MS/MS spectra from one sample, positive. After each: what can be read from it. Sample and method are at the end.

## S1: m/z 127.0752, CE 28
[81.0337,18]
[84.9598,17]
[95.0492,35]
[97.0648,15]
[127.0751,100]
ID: C7H11O2+; most likely C7H10O2 as [M+H]+. No structure assigned.
Peaks:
  81.0337: C5H5O+ loss of C2H6O
  95.0492: C6H7O+ loss of CH4O
  97.0648: C6H9O+ loss of CH2O
  127.0751: C7H11O2+ precursor
Candidates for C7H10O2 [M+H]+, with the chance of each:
  Methyl sorbate, CC=CC=CC(=O)OC, p=0.33
  none of these, p=0.67

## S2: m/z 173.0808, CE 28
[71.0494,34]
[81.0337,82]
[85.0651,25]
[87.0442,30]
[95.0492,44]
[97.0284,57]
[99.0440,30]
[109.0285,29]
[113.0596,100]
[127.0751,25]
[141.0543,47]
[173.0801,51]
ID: The ion is C8H13O4+.
Peaks:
  71.0494: C4H7O+ loss of C4H6O3
  81.0337: C5H5O+ loss of C3H8O3
  85.0651: C5H9O+ loss of C3H4O3
  87.0442: C4H7O2+ loss of C4H6O2
  95.0492: C6H7O+ loss of C2H6O3
  97.0284: C5H5O2+ loss of C3H8O2
  99.0440: C5H7O2+ loss of C3H6O2
  109.0285: C6H5O2+ loss of C2H8O2
  113.0596: C6H9O2+ loss of C2H4O2
  127.0751: C7H11O2+ loss of CH2O2
  141.0543: C7H9O3+ loss of CH4O
  173.0801: C8H13O4+ precursor

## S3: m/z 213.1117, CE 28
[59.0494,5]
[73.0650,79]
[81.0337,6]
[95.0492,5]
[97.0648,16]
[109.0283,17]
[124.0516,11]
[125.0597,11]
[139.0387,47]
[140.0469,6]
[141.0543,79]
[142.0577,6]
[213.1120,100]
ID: C11H17O4+; most likely C11H16O4 as [M+H]+. No structure assigned.
Peaks:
  59.0494: C3H7O+ loss of C8H10O3
  73.0650: C4H9O+ loss of C7H8O3
  81.0337: C5H5O+ loss of C6H12O3
  95.0492: C6H7O+ loss of C5H10O3
  97.0648: C6H9O+ loss of C5H8O3
  109.0283: C6H5O2+ loss of C5H12O2
  124.0516: C7H8O2+•
  125.0597: C7H9O2+ loss of C4H8O2
  139.0387: C7H7O3+ loss of C4H10O
  141.0543: C7H9O3+ loss of C4H8O
  213.1120: C11H17O4+ precursor

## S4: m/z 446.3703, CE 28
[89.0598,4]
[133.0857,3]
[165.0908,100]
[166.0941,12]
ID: Unassigned.

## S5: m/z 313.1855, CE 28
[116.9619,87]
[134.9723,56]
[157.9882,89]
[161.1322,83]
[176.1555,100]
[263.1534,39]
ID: No annotation.

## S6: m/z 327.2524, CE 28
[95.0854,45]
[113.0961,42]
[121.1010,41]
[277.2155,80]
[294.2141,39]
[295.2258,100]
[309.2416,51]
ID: C19H35O4+; most likely C19H34O4 as [M+H]+. No structure assigned. Likely class: Fatty Acyls.
Peaks:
  95.0854: C7H11+
  113.0961: C7H13O+
  121.1010: C9H13+
  277.2155: C18H29O2+ loss of CH6O2
  295.2258: C18H31O3+ loss of CH4O
  309.2416: C19H33O3+ loss of H2O

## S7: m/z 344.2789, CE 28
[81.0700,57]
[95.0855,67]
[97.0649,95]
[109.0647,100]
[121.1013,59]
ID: The ion is C19H38NO4+.
Peaks:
  81.0700: C6H9+
  95.0855: C7H11+
  97.0649: C6H9O+
  109.0647: C7H9O+
  121.1013: C9H13+

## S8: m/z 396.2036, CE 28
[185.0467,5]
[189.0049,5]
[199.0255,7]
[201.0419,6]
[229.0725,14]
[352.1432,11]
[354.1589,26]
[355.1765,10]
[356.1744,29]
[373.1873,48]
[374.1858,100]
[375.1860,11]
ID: Unknown.

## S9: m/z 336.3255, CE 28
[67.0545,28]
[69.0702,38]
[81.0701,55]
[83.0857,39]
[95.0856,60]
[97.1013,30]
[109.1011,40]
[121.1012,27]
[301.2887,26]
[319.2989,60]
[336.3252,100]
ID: The ion is C22H42NO+.
Peaks:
  67.0545: C5H7+
  69.0702: C5H9+
  81.0701: C6H9+
  83.0857: C6H11+
  95.0856: C7H11+
  97.1013: C7H13+
  109.1011: C8H13+
  121.1012: C9H13+
  301.2887: C22H37+ loss of H2O + NH3
  319.2989: C22H39O+ loss of NH3
  336.3252: C22H42NO+ precursor

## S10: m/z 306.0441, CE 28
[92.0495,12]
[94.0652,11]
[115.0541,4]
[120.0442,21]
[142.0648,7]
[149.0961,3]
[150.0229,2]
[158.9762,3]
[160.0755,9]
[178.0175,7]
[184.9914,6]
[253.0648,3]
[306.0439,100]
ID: C16H14Cl2NO+; most likely C16H13Cl2NO as [M+H]+. No structure assigned.
Peaks:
  92.0495: C6H6N+
  94.0652: C6H8N+
  115.0541: C9H7+ loss of C7H7Cl2NO
  120.0442: C7H6NO+ loss of C9H8Cl2
  142.0648: C10H8N+ loss of C6H6Cl2O
  149.0961: C10H13O+ loss of C6HCl2N
  150.0229: C9H7Cl+•
  158.9762: C7H5Cl2+ loss of C9H9NO
  160.0755: C10H10NO+ loss of C6H4Cl2
  184.9914: C9H7Cl2+ loss of C7H7NO
  253.0648: C16H12ClN+•
  306.0439: C16H14Cl2NO+ precursor

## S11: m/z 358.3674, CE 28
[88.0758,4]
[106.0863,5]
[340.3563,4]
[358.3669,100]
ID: The ion is C22H48NO2+.
Peaks:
  340.3563: C22H46NO+ loss of H2O
  358.3669: C22H48NO2+ precursor

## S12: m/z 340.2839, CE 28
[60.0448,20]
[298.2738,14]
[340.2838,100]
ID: The ion is C20H38NO3+. Another ion of the same compound would help confirm this.
Peaks:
  60.0448: C2H6NO+
  298.2738: C18H36NO2+ loss of C2H2O
  340.2838: C20H38NO3+ precursor
